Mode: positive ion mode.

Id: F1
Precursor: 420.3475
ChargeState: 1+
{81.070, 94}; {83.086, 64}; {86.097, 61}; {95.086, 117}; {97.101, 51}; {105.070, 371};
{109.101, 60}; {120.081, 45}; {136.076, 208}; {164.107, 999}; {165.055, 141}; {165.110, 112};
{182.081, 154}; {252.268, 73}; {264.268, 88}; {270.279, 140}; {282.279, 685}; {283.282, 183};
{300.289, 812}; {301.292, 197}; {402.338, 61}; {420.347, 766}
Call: Likely formula C26H45NO3 ([M+H]+, ion C26H46NO3+). Elutes at 329 s.
Fragment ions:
  420.347 C26H46NO3+ precursor
  402.338 C26H44NO2+
  300.289 C18H38NO2+
  282.279 C18H36NO+
  270.279 C17H36NO+
  264.268 C18H34N+
  252.268 C17H34N+
  182.081 C9H12NO3+
  165.055 C9H9O3+
  164.107 C10H14NO+
  136.076 C8H10NO+
  120.081 C8H10N+
  109.101 C8H13+
  105.070 C8H9+
  97.101 C7H13+
  95.086 C7H11+
  86.097 C5H12N+
  83.086 C6H11+
  81.070 C6H9+

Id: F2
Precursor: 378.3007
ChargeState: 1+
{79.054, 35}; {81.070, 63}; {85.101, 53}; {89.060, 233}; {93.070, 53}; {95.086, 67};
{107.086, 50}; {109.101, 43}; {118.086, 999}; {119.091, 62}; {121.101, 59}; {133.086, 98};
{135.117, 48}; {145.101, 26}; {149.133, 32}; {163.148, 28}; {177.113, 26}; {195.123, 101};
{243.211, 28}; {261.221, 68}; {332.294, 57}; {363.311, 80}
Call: Ion formula C23H40NO3+; adduct and structure open. Elutes at 329 s.
Fragment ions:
  332.294 C22H38NO+
  261.221 C18H29O+
  135.117 C10H15+
  121.101 C9H13+
  118.086 C5H12NO2+
  109.101 C8H13+
  107.086 C8H11+
  95.086 C7H11+
  93.070 C7H9+
  85.101 C6H13+
  81.070 C6H9+

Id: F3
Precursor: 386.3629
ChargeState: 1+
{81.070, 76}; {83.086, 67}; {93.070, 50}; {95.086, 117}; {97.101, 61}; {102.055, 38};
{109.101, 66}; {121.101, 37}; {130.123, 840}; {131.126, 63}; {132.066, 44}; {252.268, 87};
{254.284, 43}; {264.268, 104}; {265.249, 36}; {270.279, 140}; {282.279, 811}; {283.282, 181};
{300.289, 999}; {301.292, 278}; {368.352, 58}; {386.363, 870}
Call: Likely formula C23H47NO3 ([M+H]+, ion C23H48NO3+). Elutes at 330 s.
Fragment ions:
  386.363 C23H48NO3+ precursor
  368.352 C23H46NO2+
  300.289 C18H38NO2+
  282.279 C18H36NO+
  270.279 C17H36NO+
  254.284 C17H36N+
  252.268 C17H34N+
  132.066 C5H10NO3+
  130.123 C7H16NO+
  109.101 C8H13+
  97.101 C7H13+
  95.086 C7H11+
  93.070 C7H9+
  83.086 C6H11+
  81.070 C6H9+

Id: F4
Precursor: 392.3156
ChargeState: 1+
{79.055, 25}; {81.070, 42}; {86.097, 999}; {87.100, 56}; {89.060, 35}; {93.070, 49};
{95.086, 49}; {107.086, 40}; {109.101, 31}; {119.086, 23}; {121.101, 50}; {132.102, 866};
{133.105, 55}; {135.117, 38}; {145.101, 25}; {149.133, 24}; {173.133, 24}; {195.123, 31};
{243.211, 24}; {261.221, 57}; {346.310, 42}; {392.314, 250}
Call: Likely formula C24H41NO3 ([M+H]+, ion C24H42NO3+). Elutes at 332 s.
Fragment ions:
  392.314 C24H42NO3+ precursor
  346.310 C23H40NO+
  261.221 C18H29O+
  132.102 C6H14NO2+
  121.101 C9H13+
  95.086 C7H11+
  93.070 C7H9+
  86.097 C5H12N+
  81.070 C6H9+

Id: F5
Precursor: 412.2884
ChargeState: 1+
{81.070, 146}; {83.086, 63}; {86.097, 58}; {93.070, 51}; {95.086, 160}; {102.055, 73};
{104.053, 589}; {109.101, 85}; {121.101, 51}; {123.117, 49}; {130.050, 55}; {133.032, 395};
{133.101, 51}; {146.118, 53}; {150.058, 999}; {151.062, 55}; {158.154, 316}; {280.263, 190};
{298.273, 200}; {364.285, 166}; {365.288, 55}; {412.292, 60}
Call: C23H41NO3S, [M+H]+: FA 18:2 amide of methionine or an isomer (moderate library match). Elutes at 335 s.
Fragment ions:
  412.292 C23H42NO3S+ precursor
  364.285 C22H38NO3+
  150.058 C5H12NO2S+
  133.101 C10H13+
  133.032 C5H9O2S+
  123.117 C9H15+
  121.101 C9H13+
  109.101 C8H13+
  104.053 C4H10NS+
  102.055 C4H8NO2+
  95.086 C7H11+
  93.070 C7H9+
  83.086 C6H11+
  81.070 C6H9+

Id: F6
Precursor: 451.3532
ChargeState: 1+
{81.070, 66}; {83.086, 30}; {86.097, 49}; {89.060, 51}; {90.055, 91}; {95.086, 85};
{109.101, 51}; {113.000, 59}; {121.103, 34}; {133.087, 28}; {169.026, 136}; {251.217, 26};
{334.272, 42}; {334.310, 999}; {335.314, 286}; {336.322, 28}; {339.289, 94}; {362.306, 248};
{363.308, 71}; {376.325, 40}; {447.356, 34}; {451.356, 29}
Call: Likely formula C26H46N2O4 ([M+H]+, ion C26H47N2O4+). Elutes at 337 s.
Fragment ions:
  451.356 C26H47N2O4+ precursor
  362.306 C23H40NO2+
  339.289 C21H39O3+
  334.310 C22H40NO+
  109.101 C8H13+
  95.086 C7H11+
  90.055 C3H8NO2+
  86.097 C5H12N+
  81.070 C6H9+

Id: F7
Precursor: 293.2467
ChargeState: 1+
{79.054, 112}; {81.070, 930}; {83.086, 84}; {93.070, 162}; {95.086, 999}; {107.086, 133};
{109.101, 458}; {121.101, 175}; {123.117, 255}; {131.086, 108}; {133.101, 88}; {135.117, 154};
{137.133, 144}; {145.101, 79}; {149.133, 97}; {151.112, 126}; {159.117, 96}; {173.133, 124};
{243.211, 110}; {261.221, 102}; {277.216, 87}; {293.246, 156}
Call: Ion formula C19H33O2+; adduct and structure open. Likely class: Fatty Acyls. Elutes at 342 s.
Fragment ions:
  293.246 C19H33O2+ precursor
  277.216 C18H29O2+
  261.221 C18H29O+
  243.211 C18H27+
  159.117 C12H15+
  151.112 C10H15O+
  149.133 C11H17+
  145.101 C11H13+
  137.133 C10H17+
  135.117 C10H15+
  133.101 C10H13+
  131.086 C10H11+
  123.117 C9H15+
  121.101 C9H13+
  109.101 C8H13+
  107.086 C8H11+
  95.086 C7H11+
  93.070 C7H9+
  83.086 C6H11+
  81.070 C6H9+
  79.054 C6H7+

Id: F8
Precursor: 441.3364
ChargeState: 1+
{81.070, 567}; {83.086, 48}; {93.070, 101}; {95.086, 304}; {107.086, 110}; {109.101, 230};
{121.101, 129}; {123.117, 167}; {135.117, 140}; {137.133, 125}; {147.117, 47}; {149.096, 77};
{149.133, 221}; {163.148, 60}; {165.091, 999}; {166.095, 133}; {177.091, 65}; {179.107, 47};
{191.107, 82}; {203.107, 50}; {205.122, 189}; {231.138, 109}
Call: Likely formula C29H44O3 ([M+H]+, ion C29H45O3+). Elutes at 357 s.
Possible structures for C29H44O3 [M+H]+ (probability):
  41% Vatiquinone, CC(C)=CCCC(C)=CCCC(C)=CCCC(C)(O)CCC1=C(C)C(=O)C(C)=C(C)C1=O
  13% 13'-hydroxy-alpha-tocotrienol, CC(=CCCC(C)=CCCC(C)=CCCC1(C)CCc2c(C)c(O)c(C)c(C)c2O1)CO
  6% CC(C)=CCCC(C)=CCCC(C)=CCCC1(C)CCc2c(CO)c(O)c(C)c(C)c2O1
  40% something else
Fragment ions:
  231.138 C15H19O2+
  205.122 C13H17O2+
  203.107 C13H15O2+
  191.107 C12H15O2+
  179.107 C11H15O2+
  177.091 C11H13O2+
  165.091 C10H13O2+
  163.148 C12H19+
  149.133 C11H17+
  149.096 C10H13O+
  147.117 C11H15+
  137.133 C10H17+
  135.117 C10H15+
  123.117 C9H15+
  121.101 C9H13+
  109.101 C8H13+
  107.086 C8H11+
  95.086 C7H11+
  93.070 C7H9+
  83.086 C6H11+
  81.070 C6H9+

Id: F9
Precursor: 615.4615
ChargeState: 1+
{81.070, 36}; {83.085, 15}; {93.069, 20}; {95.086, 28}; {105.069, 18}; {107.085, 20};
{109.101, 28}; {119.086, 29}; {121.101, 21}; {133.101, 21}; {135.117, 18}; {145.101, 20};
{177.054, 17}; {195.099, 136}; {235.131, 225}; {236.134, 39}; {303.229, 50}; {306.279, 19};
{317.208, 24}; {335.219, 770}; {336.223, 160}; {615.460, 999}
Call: Likely formula C36H64O6 ([M+Na]+, ion C36H64NaO6+). Likely class: Fatty Acyls. Elutes at 363 s.
Fragment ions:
  615.460 C36H64NaO6+ precursor
  335.219 C18H32NaO4+
  303.229 C18H32NaO2+
  235.131 C12H20NaO3+
  195.099 C9H16NaO3+
  81.070 C6H9+

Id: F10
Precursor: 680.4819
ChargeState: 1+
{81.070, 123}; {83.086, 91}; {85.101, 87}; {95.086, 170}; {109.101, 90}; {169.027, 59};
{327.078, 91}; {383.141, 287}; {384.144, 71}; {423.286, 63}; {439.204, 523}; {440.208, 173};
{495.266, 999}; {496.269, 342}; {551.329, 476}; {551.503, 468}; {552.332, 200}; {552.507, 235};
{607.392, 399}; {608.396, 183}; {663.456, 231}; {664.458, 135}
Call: Ion formula C42H67NO4P+; adduct and structure open. Elutes at 363 s.
Fragment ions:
  663.456 C42H64O4P+
  607.392 C38H56O4P+
  551.503 C38H65NO+•
  551.329 C34H48O4P+
  495.266 C30H40O4P+
  439.204 C26H32O4P+
  383.141 C22H24O4P+
  327.078 C18H16O4P+
  109.101 C8H13+
  95.086 C7H11+
  85.101 C6H13+
  83.086 C6H11+
  81.070 C6H9+

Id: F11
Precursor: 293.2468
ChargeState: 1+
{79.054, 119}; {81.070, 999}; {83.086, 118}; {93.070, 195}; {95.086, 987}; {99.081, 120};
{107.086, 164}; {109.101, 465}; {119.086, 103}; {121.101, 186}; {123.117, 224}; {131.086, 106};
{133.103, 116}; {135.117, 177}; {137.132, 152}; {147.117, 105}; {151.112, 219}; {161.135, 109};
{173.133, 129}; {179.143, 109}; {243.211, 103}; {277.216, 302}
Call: Ion formula C19H33O2+; adduct and structure open. Likely class: Fatty Acyls. Elutes at 366 s.
Fragment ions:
  277.216 C18H29O2+
  243.211 C18H27+
  179.143 C12H19O+
  151.112 C10H15O+
  147.117 C11H15+
  137.132 C10H17+
  135.117 C10H15+
  131.086 C10H11+
  123.117 C9H15+
  121.101 C9H13+
  119.086 C9H11+
  109.101 C8H13+
  107.086 C8H11+
  99.081 C6H11O+
  95.086 C7H11+
  93.070 C7H9+
  83.086 C6H11+
  81.070 C6H9+
  79.054 C6H7+

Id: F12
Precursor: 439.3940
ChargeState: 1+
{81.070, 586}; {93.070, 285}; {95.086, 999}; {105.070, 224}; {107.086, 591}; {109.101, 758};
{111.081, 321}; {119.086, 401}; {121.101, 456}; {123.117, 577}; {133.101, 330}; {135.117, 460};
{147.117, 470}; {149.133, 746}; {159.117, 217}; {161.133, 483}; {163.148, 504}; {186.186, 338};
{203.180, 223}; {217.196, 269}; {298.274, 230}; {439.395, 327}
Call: Best ion formula, uncertain: C31H51O+. Elutes at 395 s.
Fragment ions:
  439.395 C31H51O+ precursor
  217.196 C16H25+
  203.180 C15H23+
  163.148 C12H19+
  161.133 C12H17+
  159.117 C12H15+
  149.133 C11H17+
  147.117 C11H15+
  135.117 C10H15+
  133.101 C10H13+
  123.117 C9H15+
  121.101 C9H13+
  119.086 C9H11+
  111.081 C7H11O+
  109.101 C8H13+
  107.086 C8H11+
  105.070 C8H9+
  95.086 C7H11+
  93.070 C7H9+
  81.070 C6H9+

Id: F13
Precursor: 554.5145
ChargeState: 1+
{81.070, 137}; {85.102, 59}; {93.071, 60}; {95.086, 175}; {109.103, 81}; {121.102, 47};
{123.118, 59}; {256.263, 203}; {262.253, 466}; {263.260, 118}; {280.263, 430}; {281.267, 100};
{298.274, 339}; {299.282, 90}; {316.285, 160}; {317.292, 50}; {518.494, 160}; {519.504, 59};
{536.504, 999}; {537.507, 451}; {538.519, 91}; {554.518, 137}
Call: Likely formula C34H67NO4 ([M+H]+, ion C34H68NO4+). Likely class: Sphingolipids. Elutes at 409 s.
Fragment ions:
  554.518 C34H68NO4+ precursor
  536.504 C34H66NO3+
  518.494 C34H64NO2+
  316.285 C18H38NO3+
  298.274 C18H36NO2+
  280.263 C18H34NO+
  262.253 C18H32N+
  256.263 C16H34NO+
  121.102 C9H13+
  95.086 C7H11+
  93.071 C7H9+
  85.102 C6H13+
  81.070 C6H9+

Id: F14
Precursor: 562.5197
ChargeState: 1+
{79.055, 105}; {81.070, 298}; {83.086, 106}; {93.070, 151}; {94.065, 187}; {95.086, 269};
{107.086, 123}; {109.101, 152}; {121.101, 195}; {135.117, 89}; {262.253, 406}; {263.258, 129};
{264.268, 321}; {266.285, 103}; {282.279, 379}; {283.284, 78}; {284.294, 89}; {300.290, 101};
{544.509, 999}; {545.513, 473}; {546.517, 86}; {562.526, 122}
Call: Lipid: Cer 36:3;O2 (C36H67NO3, [M+H]+). Only the total of carbons and double bonds is known. Elutes at 412 s.
Fragment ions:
  562.526 C36H68NO3+ precursor
  544.509 C36H66NO2+
  300.290 C18H38NO2+
  284.294 C18H38NO+
  282.279 C18H36NO+
  266.285 C18H36N+
  264.268 C18H34N+
  262.253 C18H32N+
  135.117 C10H15+
  121.101 C9H13+
  109.101 C8H13+
  107.086 C8H11+
  95.086 C7H11+
  94.065 C6H8N+
  93.070 C7H9+
  83.086 C6H11+
  81.070 C6H9+
  79.055 C6H7+

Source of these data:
Sample origin: Zea mays
Mass spectrometer: Q-Exactive
Preparation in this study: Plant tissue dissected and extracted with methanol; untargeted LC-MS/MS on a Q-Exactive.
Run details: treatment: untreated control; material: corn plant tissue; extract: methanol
Data set: Corn-Bacillus Interaction V
Tags: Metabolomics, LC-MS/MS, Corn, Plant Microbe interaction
